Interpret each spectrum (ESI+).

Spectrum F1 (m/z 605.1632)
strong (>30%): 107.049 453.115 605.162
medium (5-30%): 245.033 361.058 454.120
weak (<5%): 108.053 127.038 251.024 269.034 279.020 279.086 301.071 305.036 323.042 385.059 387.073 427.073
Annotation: Main product ions: 453.115 C22H22NaO9+, 301.071 C16H13O6+, 279.086 C14H15O6+, 251.024 C4H11O12+, 107.049 C7H7O+. Ion C30H30NaO12+, likely [M+Na]+ of C30H30O12; structure open. Eluted at 283 s.
Chance of each structure for C30H30O12 [M+Na]+: 2,3,4-tris-O-[(4-hydroxyphenyl)acetyl]-glucopyranose, O=C(Cc1ccc(O)cc1)OC1C(O)OC(CO)C(OC(=O)Cc2ccc(O)cc2)C1OC(=O)Cc1ccc(O)cc1, p=17%; O=C(Cc1ccc(O)cc1)OC1C(O)C(O)C(O)C(OC(=O)Cc2ccc(O)cc2)C1OC(=O)Cc1ccc(O)cc1, p=8%; O=C(Cc1ccc(O)cc1)OC1C(O)C(O)C(OC(=O)Cc2ccc(O)cc2)C(OC(=O)Cc2ccc(O)cc2)C1O, p=5%; something else, p=70%

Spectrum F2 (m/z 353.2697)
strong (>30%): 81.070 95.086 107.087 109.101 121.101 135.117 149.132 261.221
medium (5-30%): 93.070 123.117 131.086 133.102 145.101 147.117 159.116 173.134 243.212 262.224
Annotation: Assigned ions: 261.221 C18H29O+, 135.117 C10H15+, 95.086 C7H11+. Composition C21H37O4+; not identified further. Class: Fatty Acyls. Eluted at 380 s.

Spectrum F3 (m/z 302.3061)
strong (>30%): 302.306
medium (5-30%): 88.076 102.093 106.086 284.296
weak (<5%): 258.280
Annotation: Composition C18H40NO2+; not identified further. Eluted at 385 s.

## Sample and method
Source given for the study: food metagenome
Acquired on: maXis
Sample: method: dilution 1x; material: red leaf lettuce
Dataset: GFOP - subsets - Qemistree
